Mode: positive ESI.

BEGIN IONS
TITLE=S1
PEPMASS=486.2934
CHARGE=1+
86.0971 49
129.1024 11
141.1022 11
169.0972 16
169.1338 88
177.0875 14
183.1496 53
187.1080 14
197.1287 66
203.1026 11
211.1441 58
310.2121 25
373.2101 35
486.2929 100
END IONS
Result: C22H40N5O7+; most likely C22H39N5O7 as [M+H]+. No structure assigned. Class: Polypeptides. (p = 0.92). Retention time: 59 s.
Annotated peaks: m/z 86.0971 C5H12N+; m/z 129.1024 C6H13N2O+; m/z 141.1022 C7H13N2O+; m/z 169.0972 C8H13N2O2+; m/z 169.1338 C9H17N2O+; m/z 177.0875 C6H13N2O4+; m/z 183.1496 C10H19N2O+; m/z 187.1080 C8H15N2O3+; m/z 197.1287 C10H17N2O2+; m/z 203.1026 C8H15N2O4+; m/z 211.1441 C11H19N2O2+; m/z 373.2101 C16H29N4O6+; m/z 486.2929 precursor

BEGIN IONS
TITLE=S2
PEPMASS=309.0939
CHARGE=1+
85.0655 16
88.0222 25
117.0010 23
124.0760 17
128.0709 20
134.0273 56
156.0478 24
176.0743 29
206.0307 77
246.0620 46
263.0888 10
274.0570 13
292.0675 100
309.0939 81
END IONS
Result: C11H21N2O4S2+; most likely C11H20N2O4S2 as [M+H]+. No structure assigned. Class: Carboxylic acids and derivatives. (p = 0.93). Retention time: 106 s.
Annotated peaks: m/z 85.0655 C5H9O+; m/z 88.0222 C3H6NS+; m/z 117.0010 C4H5O2S+; m/z 124.0760 C7H10NO+; m/z 128.0709 C6H10NO2+; m/z 134.0273 C4H8NO2S+; m/z 156.0478 C7H10NOS+; m/z 176.0743 C7H14NO2S+; m/z 206.0307 C7H12NO2S2+; m/z 246.0620 C10H16NO2S2+ (loss of CH5NO2); m/z 263.0888 C10H19N2O2S2+ (loss of CH2O2); m/z 274.0570 C11H16NO3S2+ (loss of H2O + NH3); m/z 292.0675 C11H18NO4S2+ (loss of NH3); m/z 309.0939 precursor

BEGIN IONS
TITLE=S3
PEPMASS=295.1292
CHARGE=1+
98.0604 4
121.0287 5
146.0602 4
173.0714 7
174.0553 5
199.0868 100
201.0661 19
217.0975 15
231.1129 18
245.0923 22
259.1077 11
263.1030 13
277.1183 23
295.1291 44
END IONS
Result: C14H19N2O5+; most likely C14H18N2O5 as [M+H]+. No structure assigned. (p = 0.93). Retention time: 166 s.
Annotated peaks: m/z 121.0287 C7H5O2+; m/z 146.0602 C9H8NO+; m/z 173.0714 C10H9N2O+; m/z 174.0553 C10H8NO2+; m/z 199.0868 C12H11N2O+ (loss of C2H8O4); m/z 201.0661 C11H9N2O2+ (loss of C3H10O3); m/z 217.0975 C12H13N2O2+ (loss of C2H6O3); m/z 231.1129 C13H15N2O2+ (loss of CH2O2 + H2O); m/z 245.0923 C13H13N2O3+ (loss of CH6O2); m/z 259.1077 C14H15N2O3+ (loss of 2 H2O); m/z 263.1030 C13H15N2O4+ (loss of CH4O); m/z 277.1183 C14H17N2O4+ (loss of H2O); m/z 295.1291 precursor

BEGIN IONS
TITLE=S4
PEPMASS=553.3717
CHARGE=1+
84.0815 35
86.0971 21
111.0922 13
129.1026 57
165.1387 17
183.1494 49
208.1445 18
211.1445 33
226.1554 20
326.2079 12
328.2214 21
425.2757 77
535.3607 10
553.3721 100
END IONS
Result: C27H49N6O6+; most likely C27H48N6O6 as [M+H]+. No structure assigned. Class: Polypeptides. (p = 0.96). Retention time: 195 s.
Ranked candidates for C27H48N6O6 [M+H]+: CC(C)CC(NC(=O)C1CCCN1C(=O)C1CCCN1C(=O)C(N)CCCCN)C(=O)NC(C(=O)O)C(C)C (in silico), p=10%; CCC(C)C(NC(=O)C1CCCN1C(=O)C1CCCN1C(=O)C(N)CCCCN)C(=O)NC(C(=O)O)C(C)C (in silico), p=4%; something else, p=86%
Annotated peaks: m/z 84.0815 C5H10N+; m/z 86.0971 C5H12N+; m/z 111.0922 C6H11N2+; m/z 129.1026 C6H13N2O+; m/z 165.1387 C10H17N2+; m/z 183.1494 C10H19N2O+; m/z 208.1445 C11H18N3O+; m/z 211.1445 C11H19N2O2+; m/z 226.1554 C11H20N3O2+; m/z 326.2079 C16H28N3O4+; m/z 328.2214 C11H30N5O6+; m/z 425.2757 C21H37N4O5+; m/z 535.3607 C27H47N6O5+ (loss of H2O); m/z 553.3721 precursor

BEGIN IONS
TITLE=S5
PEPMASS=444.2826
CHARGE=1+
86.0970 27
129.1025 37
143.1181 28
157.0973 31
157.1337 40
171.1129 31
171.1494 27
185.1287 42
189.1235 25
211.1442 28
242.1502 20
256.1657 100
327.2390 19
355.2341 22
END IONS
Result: C20H38N5O6+; most likely C20H37N5O6 as [M+H]+. No structure assigned. (p = 0.96). Retention time: 219 s.
Annotated peaks: m/z 86.0970 C5H12N+; m/z 129.1025 C6H13N2O+; m/z 143.1181 C7H15N2O+; m/z 157.0973 C7H13N2O2+; m/z 157.1337 C8H17N2O+; m/z 171.1129 C8H15N2O2+; m/z 171.1494 C9H19N2O+; m/z 185.1287 C9H17N2O2+; m/z 189.1235 C8H17N2O3+; m/z 211.1442 C11H19N2O2+; m/z 242.1502 C11H20N3O3+; m/z 256.1657 C12H22N3O3+; m/z 327.2390 C16H31N4O3+; m/z 355.2341 C17H31N4O4+ (loss of C3H7NO2)

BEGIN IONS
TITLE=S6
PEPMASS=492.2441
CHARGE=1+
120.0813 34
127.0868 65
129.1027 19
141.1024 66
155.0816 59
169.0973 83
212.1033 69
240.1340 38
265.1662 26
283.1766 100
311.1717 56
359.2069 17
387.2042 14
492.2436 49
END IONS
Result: C23H34N5O7+; most likely C23H33N5O7 as [M+H]+. No structure assigned. Class: Polypeptides. (p = 0.97). Retention time: 222 s.
Ranked candidates for C23H33N5O7 [M+H]+: CC(N)C(=O)N1CCCC1C(=O)NC(C)C(=O)NC(Cc1ccccc1)C(=O)NC(CO)C(=O)O (in silico), p=10%; something else, p=90%
Annotated peaks: m/z 120.0813 C8H10N+; m/z 127.0868 C6H11N2O+; m/z 129.1027 C6H13N2O+; m/z 141.1024 C7H13N2O+; m/z 155.0816 C7H11N2O2+; m/z 169.0973 C8H13N2O2+; m/z 212.1033 C9H14N3O3+; m/z 311.1717 C14H23N4O4+; m/z 359.2069 C18H31O7+; m/z 387.2042 C20H27N4O4+; m/z 492.2436 precursor

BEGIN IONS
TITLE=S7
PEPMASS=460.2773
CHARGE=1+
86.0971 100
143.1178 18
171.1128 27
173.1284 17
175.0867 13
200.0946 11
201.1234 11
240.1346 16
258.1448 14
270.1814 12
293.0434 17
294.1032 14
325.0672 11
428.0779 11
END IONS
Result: C20H38N5O7+; most likely C20H37N5O7 as [M+H]+. No structure assigned. (p = 0.94). Retention time: 223 s.
Annotated peaks: m/z 86.0971 C5H12N+; m/z 143.1178 C7H15N2O+; m/z 171.1128 C8H15N2O2+; m/z 173.1284 C8H17N2O2+; m/z 175.0867 C10H11N2O+; m/z 200.0946 C10H10N5+; m/z 201.1234 C9H17N2O3+; m/z 240.1346 C11H18N3O3+; m/z 258.1448 C11H20N3O4+; m/z 270.1814 C13H24N3O3+

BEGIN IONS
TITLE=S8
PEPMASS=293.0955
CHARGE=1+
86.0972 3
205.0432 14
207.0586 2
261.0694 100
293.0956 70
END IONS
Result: Ion formula probably C14H17N2O3S+. (p = 0.78). Retention time: 224 s.
Ranked candidates for C14H16N2O3S [M+H]+: COC(=O)C(C)Sc1nccn1-c1cccc(OC)c1, p=25%; COC(=O)C(C)Sc1nccn1-c1ccc(OC)cc1, p=4%; something else, p=71%
Annotated peaks: m/z 205.0432 C10H9N2OS+ (loss of C4H8O2); m/z 261.0694 C13H13N2O2S+ (loss of CH4O); m/z 293.0956 precursor

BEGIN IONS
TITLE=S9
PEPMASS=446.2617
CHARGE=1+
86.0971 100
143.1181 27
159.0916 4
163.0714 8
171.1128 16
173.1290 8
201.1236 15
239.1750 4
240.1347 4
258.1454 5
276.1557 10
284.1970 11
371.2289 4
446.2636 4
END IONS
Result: C19H36N5O7+; most likely C19H35N5O7 as [M+H]+. No structure assigned. Class: Polypeptides. (p = 0.99). Retention time: 225 s.
Annotated peaks: m/z 86.0971 C5H12N+; m/z 143.1181 C7H15N2O+; m/z 159.0916 C10H11N2+; m/z 163.0714 C5H11N2O4+; m/z 171.1128 C8H15N2O2+; m/z 173.1290 C8H17N2O2+; m/z 201.1236 C9H17N2O3+; m/z 258.1454 C11H20N3O4+; m/z 276.1557 C11H22N3O5+; m/z 284.1970 C14H26N3O3+; m/z 446.2636 precursor

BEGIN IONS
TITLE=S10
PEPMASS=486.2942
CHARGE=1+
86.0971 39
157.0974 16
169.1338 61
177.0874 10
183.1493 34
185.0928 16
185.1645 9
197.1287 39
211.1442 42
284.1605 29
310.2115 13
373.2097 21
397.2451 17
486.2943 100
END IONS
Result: C22H40N5O7+; most likely C22H39N5O7 as [M+H]+. No structure assigned. Class: Polypeptides. (p = 0.98). Retention time: 226 s.
Annotated peaks: m/z 86.0971 C5H12N+; m/z 157.0974 C7H13N2O2+; m/z 169.1338 C9H17N2O+; m/z 177.0874 C6H13N2O4+; m/z 183.1493 C10H19N2O+; m/z 185.0928 C8H13N2O3+; m/z 197.1287 C10H17N2O2+; m/z 211.1442 C11H19N2O2+; m/z 284.1605 C13H22N3O4+; m/z 373.2097 C16H29N4O6+; m/z 397.2451 C19H33N4O5+ (loss of C3H7NO2); m/z 486.2943 precursor

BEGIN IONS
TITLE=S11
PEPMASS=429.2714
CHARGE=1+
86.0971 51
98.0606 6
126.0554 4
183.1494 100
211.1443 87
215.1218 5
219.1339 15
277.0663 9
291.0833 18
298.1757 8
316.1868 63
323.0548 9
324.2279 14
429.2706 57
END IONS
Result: C20H37N4O6+; most likely C20H36N4O6 as [M+H]+. No structure assigned. Class: Polypeptides. (p = 0.99). Retention time: 228 s.
Annotated peaks: m/z 86.0971 C5H12N+; m/z 98.0606 C5H8NO+; m/z 126.0554 C6H8NO2+; m/z 183.1494 C10H19N2O+; m/z 211.1443 C11H19N2O2+; m/z 219.1339 C9H19N2O4+; m/z 316.1868 C14H26N3O5+; m/z 324.2279 C17H30N3O3+; m/z 429.2706 precursor

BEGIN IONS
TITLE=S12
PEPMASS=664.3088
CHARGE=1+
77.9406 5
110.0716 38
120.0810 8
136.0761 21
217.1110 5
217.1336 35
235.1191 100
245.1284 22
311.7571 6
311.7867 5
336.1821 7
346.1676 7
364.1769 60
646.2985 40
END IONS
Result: C33H42N7O8+; most likely C33H41N7O8 as [M+H]+. No structure assigned. Class: Polypeptides. (p = 0.99). Retention time: 228 s.
Ranked candidates for C33H41N7O8 [M+H]+: CC(O)C(NC(=O)C(Cc1ccc(O)cc1)NC(=O)C(Cc1ccccc1)NC(=O)C1CCCN1C(=O)C(N)Cc1cnc[nH]1)C(=O)O (in silico), p=15%; something else, p=85%
Annotated peaks: m/z 110.0716 C5H8N3+; m/z 120.0810 C8H10N+; m/z 136.0761 C8H10NO+; m/z 217.1336 C13H17N2O+; m/z 245.1284 C14H17N2O2+; m/z 646.2985 C33H40N7O7+ (loss of H2O)

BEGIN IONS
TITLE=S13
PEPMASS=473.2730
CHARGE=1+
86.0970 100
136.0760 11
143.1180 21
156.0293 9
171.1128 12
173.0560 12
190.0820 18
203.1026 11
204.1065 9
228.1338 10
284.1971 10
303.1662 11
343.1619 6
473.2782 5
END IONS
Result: C20H37N6O7+; most likely C20H36N6O7 as [M+H]+. No structure assigned. Class: Polypeptides. (p = 0.96). Retention time: 235 s.
Annotated peaks: m/z 86.0970 C5H12N+; m/z 136.0760 C8H10NO+; m/z 143.1180 C7H15N2O+; m/z 156.0293 C6H6NO4+; m/z 171.1128 C8H15N2O2+; m/z 173.0560 C6H9N2O4+; m/z 203.1026 C8H15N2O4+; m/z 228.1338 C8H16N6O2+•; m/z 284.1971 C14H26N3O3+; m/z 303.1662 C12H23N4O5+; m/z 343.1619 C14H23N4O6+; m/z 473.2782 precursor

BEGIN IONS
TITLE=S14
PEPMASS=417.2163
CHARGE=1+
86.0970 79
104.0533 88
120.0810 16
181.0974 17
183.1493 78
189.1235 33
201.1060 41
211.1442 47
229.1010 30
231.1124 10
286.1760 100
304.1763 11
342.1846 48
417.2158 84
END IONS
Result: C18H33N4O5S+; most likely C18H32N4O5S as [M+H]+. No structure assigned. Class: Polypeptides. (p = 0.98). Retention time: 238 s.
Ranked candidates for C18H32N4O5S [M+H]+: CSCCC(N)C(=O)N1CCCC1C(=O)NC(CC(C)C)C(=O)NCC(=O)O (in silico), p=12%; CCC(C)C(NC(=O)C1CCCN1C(=O)C(N)CCSC)C(=O)NCC(=O)O (in silico), p=4%; something else, p=84%
Annotated peaks: m/z 86.0970 C5H12N+; m/z 104.0533 C4H10NS+; m/z 120.0810 C8H10N+; m/z 181.0974 C9H13N2O2+; m/z 183.1493 C10H19N2O+; m/z 189.1235 C8H17N2O3+; m/z 201.1060 C9H17N2OS+; m/z 211.1442 C11H19N2O2+; m/z 286.1760 C13H24N3O4+; m/z 342.1846 C16H28N3O3S+ (loss of C2H5NO2); m/z 417.2158 precursor

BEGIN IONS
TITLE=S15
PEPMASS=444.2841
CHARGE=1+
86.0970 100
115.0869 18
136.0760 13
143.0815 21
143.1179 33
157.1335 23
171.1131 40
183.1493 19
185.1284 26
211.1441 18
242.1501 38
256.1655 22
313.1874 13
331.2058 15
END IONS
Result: C20H38N5O6+; most likely C20H37N5O6 as [M+H]+. No structure assigned. Class: Polypeptides. (p = 0.91). Retention time: 240 s.
Annotated peaks: m/z 86.0970 C5H12N+; m/z 115.0869 C5H11N2O+; m/z 136.0760 C8H10NO+; m/z 143.0815 C6H11N2O2+; m/z 143.1179 C7H15N2O+; m/z 157.1335 C8H17N2O+; m/z 171.1131 C8H15N2O2+; m/z 183.1493 C10H19N2O+; m/z 185.1284 C9H17N2O2+; m/z 211.1441 C11H19N2O2+; m/z 242.1501 C11H20N3O3+; m/z 256.1655 C12H22N3O3+; m/z 313.1874 C14H25N4O4+

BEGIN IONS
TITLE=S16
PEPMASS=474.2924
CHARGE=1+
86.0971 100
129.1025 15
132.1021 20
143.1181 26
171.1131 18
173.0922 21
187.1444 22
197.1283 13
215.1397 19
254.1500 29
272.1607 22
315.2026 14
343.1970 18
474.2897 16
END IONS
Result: C21H40N5O7+; most likely C21H39N5O7 as [M+H]+. No structure assigned. (p = 0.95). Retention time: 240 s.
Annotated peaks: m/z 86.0971 C5H12N+; m/z 129.1025 C6H13N2O+; m/z 132.1021 C6H14NO2+; m/z 143.1181 C7H15N2O+; m/z 171.1131 C8H15N2O2+; m/z 173.0922 C7H13N2O3+; m/z 187.1444 C9H19N2O2+; m/z 197.1283 C10H17N2O2+; m/z 215.1397 C10H19N2O3+; m/z 254.1500 C12H20N3O3+; m/z 272.1607 C12H22N3O4+; m/z 315.2026 C14H27N4O4+; m/z 474.2897 precursor

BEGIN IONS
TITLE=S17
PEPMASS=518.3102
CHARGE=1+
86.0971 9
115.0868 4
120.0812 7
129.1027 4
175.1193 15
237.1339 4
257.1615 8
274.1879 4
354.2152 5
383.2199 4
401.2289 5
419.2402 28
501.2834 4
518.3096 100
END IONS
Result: C25H40N7O5+; most likely C25H39N7O5 as [M+H]+. No structure assigned. Class: Polypeptides. (p = 0.99). Retention time: 242 s.
Ranked candidates for C25H39N7O5 [M+H]+: CC(C)C(NC(=O)C(CCCNC(=N)N)NC(=O)C1CCCN1C(=O)C(N)Cc1ccccc1)C(=O)O (in silico), p=14%; something else, p=86%
Annotated peaks: m/z 86.0971 C5H12N+; m/z 115.0868 C5H11N2O+; m/z 120.0812 C8H10N+; m/z 129.1027 C6H13N2O+; m/z 175.1193 C6H15N4O2+; m/z 257.1615 C11H21N4O3+; m/z 274.1879 C11H24N5O3+; m/z 354.2152 C16H28N5O4+; m/z 383.2199 C20H27N6O2+; m/z 419.2402 C20H31N6O4+ (loss of C5H9NO); m/z 501.2834 C25H37N6O5+ (loss of NH3); m/z 518.3096 precursor

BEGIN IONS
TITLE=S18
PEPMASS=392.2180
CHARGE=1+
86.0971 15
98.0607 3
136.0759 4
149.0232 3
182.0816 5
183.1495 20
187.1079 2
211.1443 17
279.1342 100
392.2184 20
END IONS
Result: The ion is C20H30N3O5+. Possibly formed in the source. (p = 1.00). Retention time: 244 s.
Annotated peaks: m/z 86.0971 C5H12N+; m/z 182.0816 C9H12NO3+; m/z 183.1495 C10H19N2O+; m/z 211.1443 C11H19N2O2+; m/z 279.1342 C14H19N2O4+; m/z 392.2184 precursor

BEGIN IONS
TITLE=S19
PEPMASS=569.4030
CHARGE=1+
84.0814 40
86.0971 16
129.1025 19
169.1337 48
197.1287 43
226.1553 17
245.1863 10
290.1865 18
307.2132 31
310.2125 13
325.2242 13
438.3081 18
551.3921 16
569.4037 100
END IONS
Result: C28H53N6O6+; most likely C28H52N6O6 as [M+H]+. No structure assigned. (p = 0.99). Retention time: 245 s.
Annotated peaks: m/z 84.0814 C5H10N+; m/z 86.0971 C5H12N+; m/z 129.1025 C6H13N2O+; m/z 169.1337 C9H17N2O+; m/z 197.1287 C10H17N2O2+; m/z 226.1553 C11H20N3O2+; m/z 245.1863 C12H25N2O3+; m/z 290.1865 C16H24N3O2+; m/z 325.2242 C16H29N4O3+; m/z 438.3081 C22H40N5O4+; m/z 551.3921 C28H51N6O5+ (loss of H2O); m/z 569.4037 precursor

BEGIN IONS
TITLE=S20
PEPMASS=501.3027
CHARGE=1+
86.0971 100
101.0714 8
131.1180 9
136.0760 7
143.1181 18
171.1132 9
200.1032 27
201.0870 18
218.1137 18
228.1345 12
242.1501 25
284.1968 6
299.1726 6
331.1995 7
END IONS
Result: C22H41N6O7+; most likely C22H40N6O7 as [M+H]+. No structure assigned. (p = 0.96). Retention time: 246 s.
Annotated peaks: m/z 86.0971 C5H12N+; m/z 101.0714 C4H9N2O+; m/z 131.1180 C6H15N2O+; m/z 136.0760 C8H10NO+; m/z 143.1181 C7H15N2O+; m/z 171.1132 C8H15N2O2+; m/z 200.1032 C8H14N3O3+; m/z 201.0870 C8H13N2O4+; m/z 218.1137 C8H16N3O4+; m/z 228.1345 C10H18N3O3+; m/z 242.1501 C11H20N3O3+; m/z 299.1726 C13H23N4O4+; m/z 331.1995 C14H27N4O5+

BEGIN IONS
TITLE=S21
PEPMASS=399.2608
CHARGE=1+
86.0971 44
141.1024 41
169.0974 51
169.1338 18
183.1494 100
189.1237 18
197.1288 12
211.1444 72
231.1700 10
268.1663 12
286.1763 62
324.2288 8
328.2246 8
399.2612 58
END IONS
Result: C19H35N4O5+; most likely C19H34N4O5 as [M+H]+. No structure assigned. Class: Polypeptides. (p = 1.00). Retention time: 246 s.
Annotated peaks: m/z 86.0971 C5H12N+; m/z 141.1024 C7H13N2O+; m/z 169.0974 C8H13N2O2+; m/z 169.1338 C9H17N2O+; m/z 183.1494 C10H19N2O+; m/z 189.1237 C8H17N2O3+; m/z 197.1288 C10H17N2O2+; m/z 211.1444 C11H19N2O2+; m/z 268.1663 C13H22N3O3+; m/z 286.1763 C13H24N3O4+; m/z 324.2288 C17H30N3O3+ (loss of C2H5NO2); m/z 328.2246 C16H30N3O4+ (loss of C3H5NO); m/z 399.2612 precursor

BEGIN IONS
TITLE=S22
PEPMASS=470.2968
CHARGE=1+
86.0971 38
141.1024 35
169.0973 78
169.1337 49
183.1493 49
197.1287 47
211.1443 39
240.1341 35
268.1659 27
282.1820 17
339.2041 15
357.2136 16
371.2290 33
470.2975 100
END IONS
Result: C22H40N5O6+; most likely C22H39N5O6 as [M+H]+. No structure assigned. Class: Polypeptides. (p = 0.91). Retention time: 246 s.
Annotated peaks: m/z 86.0971 C5H12N+; m/z 141.1024 C7H13N2O+; m/z 169.0973 C8H13N2O2+; m/z 169.1337 C9H17N2O+; m/z 183.1493 C10H19N2O+; m/z 197.1287 C10H17N2O2+; m/z 211.1443 C11H19N2O2+; m/z 240.1341 C11H18N3O3+; m/z 268.1659 C13H22N3O3+; m/z 282.1820 C14H24N3O3+; m/z 339.2041 C16H27N4O4+; m/z 357.2136 C16H29N4O5+; m/z 371.2290 C17H31N4O5+ (loss of C5H9NO); m/z 470.2975 precursor

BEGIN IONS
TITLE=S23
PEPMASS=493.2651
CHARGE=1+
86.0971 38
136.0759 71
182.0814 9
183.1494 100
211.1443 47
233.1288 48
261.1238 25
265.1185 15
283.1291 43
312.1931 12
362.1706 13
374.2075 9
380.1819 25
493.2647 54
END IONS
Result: C24H37N4O7+; most likely C24H36N4O7 as [M+H]+. No structure assigned. Class: Polypeptides. (p = 1.00). Retention time: 247 s.
Ranked candidates for C24H36N4O7 [M+H]+: CC(C)CC(N)C(=O)N1CCCC1C(=O)NC(Cc1ccc(O)cc1)C(=O)NC(C(=O)O)C(C)O (in silico), p=9%; CCC(C)C(N)C(=O)N1CCCC1C(=O)NC(Cc1ccc(O)cc1)C(=O)NC(C(=O)O)C(C)O (in silico), p=4%; something else, p=87%
Annotated peaks: m/z 86.0971 C5H12N+; m/z 136.0759 C8H10NO+; m/z 182.0814 C9H12NO3+; m/z 183.1494 C10H19N2O+; m/z 211.1443 C11H19N2O2+; m/z 233.1288 C13H17N2O2+; m/z 261.1238 C14H17N2O3+; m/z 265.1185 C13H17N2O4+; m/z 283.1291 C13H19N2O5+; m/z 312.1931 C15H26N3O4+; m/z 374.2075 C20H28N3O4+; m/z 380.1819 C18H26N3O6+; m/z 493.2647 precursor

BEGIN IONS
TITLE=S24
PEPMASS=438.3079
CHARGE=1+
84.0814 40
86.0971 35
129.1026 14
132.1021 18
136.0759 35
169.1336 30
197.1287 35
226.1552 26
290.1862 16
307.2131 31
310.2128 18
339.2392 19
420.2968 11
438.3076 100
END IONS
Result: The ion is C22H40N5O4+. (p = 0.96) Co-elutes with S19, which gives this ion as a fragment: possibly formed in the source. Retention time: 248 s.
Annotated peaks: m/z 84.0814 C5H10N+; m/z 86.0971 C5H12N+; m/z 129.1026 C6H13N2O+; m/z 132.1021 C6H14NO2+; m/z 136.0759 C8H10NO+; m/z 169.1336 C9H17N2O+; m/z 197.1287 C10H17N2O2+; m/z 226.1552 C11H20N3O2+; m/z 290.1862 C16H24N3O2+; m/z 307.2131 C16H27N4O2+; m/z 310.2128 C16H28N3O3+; m/z 339.2392 C17H31N4O3+ (loss of C5H9NO); m/z 420.2968 C22H38N5O3+ (loss of H2O); m/z 438.3076 precursor

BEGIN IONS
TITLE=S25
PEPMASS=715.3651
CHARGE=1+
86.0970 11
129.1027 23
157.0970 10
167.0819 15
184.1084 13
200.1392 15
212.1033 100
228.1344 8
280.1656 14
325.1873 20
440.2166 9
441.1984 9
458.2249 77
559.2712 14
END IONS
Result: C30H51N8O12+; most likely C30H50N8O12 as [M+H]+. No structure assigned. Class: Peptidomimetics. (p = 0.98). Retention time: 248 s.
Annotated peaks: m/z 86.0970 C5H12N+; m/z 129.1027 C6H13N2O+; m/z 157.0970 C7H13N2O2+; m/z 167.0819 C8H11N2O2+; m/z 184.1084 C8H14N3O2+; m/z 200.1392 C9H18N3O2+; m/z 212.1033 C9H14N3O3+; m/z 228.1344 C10H18N3O3+; m/z 440.2166 C19H30N5O7+; m/z 559.2712 C18H39N8O12+

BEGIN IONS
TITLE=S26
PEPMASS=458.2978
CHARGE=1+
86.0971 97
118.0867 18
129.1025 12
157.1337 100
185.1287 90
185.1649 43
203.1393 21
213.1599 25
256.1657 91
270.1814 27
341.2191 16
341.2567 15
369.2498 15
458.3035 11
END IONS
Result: C21H40N5O6+; most likely C21H39N5O6 as [M+H]+. No structure assigned. Class: Polypeptides. (p = 1.00). Retention time: 249 s.
Annotated peaks: m/z 86.0971 C5H12N+; m/z 118.0867 C5H12NO2+; m/z 129.1025 C6H13N2O+; m/z 157.1337 C8H17N2O+; m/z 185.1287 C9H17N2O2+; m/z 185.1649 C10H21N2O+; m/z 203.1393 C9H19N2O3+; m/z 213.1599 C11H21N2O2+; m/z 256.1657 C12H22N3O3+; m/z 270.1814 C13H24N3O3+; m/z 341.2191 C16H29N4O4+; m/z 341.2567 C17H33N4O3+; m/z 369.2498 C18H33N4O4+ (loss of C3H7NO2); m/z 458.3035 precursor

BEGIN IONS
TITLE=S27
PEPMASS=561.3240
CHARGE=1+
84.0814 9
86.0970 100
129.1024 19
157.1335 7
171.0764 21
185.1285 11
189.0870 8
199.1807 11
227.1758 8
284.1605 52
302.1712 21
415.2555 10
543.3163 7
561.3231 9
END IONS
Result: C24H45N6O9+; most likely C24H44N6O9 as [M+H]+. No structure assigned. Class: Carboxylic acids and derivatives. (p = 0.99). Retention time: 249 s.
Annotated peaks: m/z 84.0814 C5H10N+; m/z 86.0970 C5H12N+; m/z 129.1024 C6H13N2O+; m/z 157.1335 C8H17N2O+; m/z 171.0764 C7H11N2O3+; m/z 185.1285 C9H17N2O2+; m/z 189.0870 C7H13N2O4+; m/z 199.1807 C11H23N2O+; m/z 227.1758 C12H23N2O2+; m/z 302.1712 C13H24N3O5+; m/z 415.2555 C19H35N4O6+; m/z 543.3163 C24H43N6O8+ (loss of H2O); m/z 561.3231 precursor

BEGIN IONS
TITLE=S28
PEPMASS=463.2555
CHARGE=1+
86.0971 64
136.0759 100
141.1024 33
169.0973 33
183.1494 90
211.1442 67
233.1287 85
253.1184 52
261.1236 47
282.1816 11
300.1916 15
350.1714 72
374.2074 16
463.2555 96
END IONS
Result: C23H35N4O6+; most likely C23H34N4O6 as [M+H]+. No structure assigned. Class: Polypeptides. (p = 1.00). Retention time: 249 s.
Annotated peaks: m/z 86.0971 C5H12N+; m/z 136.0759 C8H10NO+; m/z 141.1024 C7H13N2O+; m/z 169.0973 C8H13N2O2+; m/z 183.1494 C10H19N2O+; m/z 211.1442 C11H19N2O2+; m/z 233.1287 C13H17N2O2+; m/z 253.1184 C12H17N2O4+; m/z 261.1236 C14H17N2O3+; m/z 282.1816 C14H24N3O3+; m/z 300.1916 C14H26N3O4+; m/z 350.1714 C17H24N3O5+; m/z 374.2074 C20H28N3O4+ (loss of C3H7NO2); m/z 463.2555 precursor

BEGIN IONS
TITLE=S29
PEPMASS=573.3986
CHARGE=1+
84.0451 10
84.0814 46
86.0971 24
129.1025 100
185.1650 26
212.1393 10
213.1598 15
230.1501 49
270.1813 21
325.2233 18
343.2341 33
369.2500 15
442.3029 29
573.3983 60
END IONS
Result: C27H53N6O7+; most likely C27H52N6O7 as [M+H]+. No structure assigned. Class: Carboxylic acids and derivatives. (p = 0.92). Retention time: 252 s.
Annotated peaks: m/z 84.0451 C4H6NO+; m/z 84.0814 C5H10N+; m/z 86.0971 C5H12N+; m/z 129.1025 C6H13N2O+; m/z 185.1650 C10H21N2O+; m/z 212.1393 C10H18N3O2+; m/z 213.1598 C11H21N2O2+; m/z 230.1501 C10H20N3O3+; m/z 270.1813 C13H24N3O3+; m/z 343.2341 C16H31N4O4+; m/z 369.2500 C18H33N4O4+; m/z 442.3029 C21H40N5O5+; m/z 573.3983 precursor

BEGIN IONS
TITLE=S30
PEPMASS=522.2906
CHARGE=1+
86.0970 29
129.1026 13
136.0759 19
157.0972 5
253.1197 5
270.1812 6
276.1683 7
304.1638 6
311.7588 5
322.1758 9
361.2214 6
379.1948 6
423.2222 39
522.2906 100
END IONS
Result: C23H41N5NaO7+; most likely C23H41N5O7 as [M+Na]+. No structure assigned. Class: Polypeptides. This ion alone may not settle the call. (p = 0.92). Retention time: 252 s.
Annotated peaks: m/z 86.0970 C5H12N+; m/z 129.1026 C6H13N2O+; m/z 136.0759 C8H10NO+; m/z 157.0972 C7H13N2O2+; m/z 253.1197 C12H17N2O4+; m/z 322.1758 C14H25N3NaO4+; m/z 423.2222 C18H32N4NaO6+ (loss of C5H9NO); m/z 522.2906 precursor

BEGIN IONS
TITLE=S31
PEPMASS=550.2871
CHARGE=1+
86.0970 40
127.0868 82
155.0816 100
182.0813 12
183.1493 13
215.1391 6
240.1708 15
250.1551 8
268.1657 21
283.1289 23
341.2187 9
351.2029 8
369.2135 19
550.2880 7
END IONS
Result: C26H40N5O8+; most likely C26H39N5O8 as [M+H]+. No structure assigned. Class: Polypeptides. (p = 1.00). Retention time: 252 s.
Annotated peaks: m/z 86.0970 C5H12N+; m/z 127.0868 C6H11N2O+; m/z 155.0816 C7H11N2O2+; m/z 182.0813 C9H12NO3+; m/z 183.1493 C10H19N2O+; m/z 215.1391 C10H19N2O3+; m/z 240.1708 C12H22N3O2+; m/z 250.1551 C13H20N3O2+; m/z 268.1657 C13H22N3O3+; m/z 369.2135 C17H29N4O5+; m/z 550.2880 precursor

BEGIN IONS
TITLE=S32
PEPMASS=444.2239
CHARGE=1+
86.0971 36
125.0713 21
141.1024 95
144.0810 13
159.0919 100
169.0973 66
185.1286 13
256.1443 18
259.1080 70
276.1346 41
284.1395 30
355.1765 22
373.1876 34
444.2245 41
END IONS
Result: C22H30N5O5+; most likely C22H29N5O5 as [M+H]+. No structure assigned. Class: Polypeptides. (p = 0.99). Retention time: 252 s.
Ranked candidates for C22H29N5O5 [M+H]+: CC(N)C(=O)N1CCCC1C(=O)NC(Cc1c[nH]c2ccccc12)C(=O)NC(C)C(=O)O (in silico), p=21%; something else, p=79%
Annotated peaks: m/z 86.0971 C5H12N+; m/z 125.0713 C6H9N2O+; m/z 141.1024 C7H13N2O+; m/z 144.0810 C10H10N+; m/z 159.0919 C10H11N2+; m/z 169.0973 C8H13N2O2+; m/z 185.1286 C9H17N2O2+; m/z 256.1443 C15H18N3O+; m/z 259.1080 C14H15N2O3+; m/z 276.1346 C14H18N3O3+; m/z 284.1395 C16H18N3O2+; m/z 355.1765 C19H23N4O3+ (loss of C3H7NO2); m/z 373.1876 C19H25N4O4+ (loss of C3H5NO); m/z 444.2245 precursor

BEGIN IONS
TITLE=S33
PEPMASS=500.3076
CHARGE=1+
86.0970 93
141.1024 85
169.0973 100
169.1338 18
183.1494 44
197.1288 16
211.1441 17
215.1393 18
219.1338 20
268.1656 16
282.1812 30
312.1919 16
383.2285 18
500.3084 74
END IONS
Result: C23H42N5O7+; most likely C23H41N5O7 as [M+H]+. No structure assigned. Class: Polypeptides. (p = 0.98). Retention time: 257 s.
Annotated peaks: m/z 86.0970 C5H12N+; m/z 141.1024 C7H13N2O+; m/z 169.0973 C8H13N2O2+; m/z 169.1338 C9H17N2O+; m/z 183.1494 C10H19N2O+; m/z 197.1288 C10H17N2O2+; m/z 211.1441 C11H19N2O2+; m/z 215.1393 C10H19N2O3+; m/z 268.1656 C13H22N3O3+; m/z 282.1812 C14H24N3O3+; m/z 312.1919 C15H26N3O4+; m/z 500.3084 precursor

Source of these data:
Organism or sample type: Escherichia coli
Instrument: Q Exactive
Strain: Nissle
Method: with iron addition
Treatment: domoic acid
Material: culture extract
Study: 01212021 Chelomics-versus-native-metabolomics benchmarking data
Keywords: siderophore, benchmarking, metal-binding, domoic acid
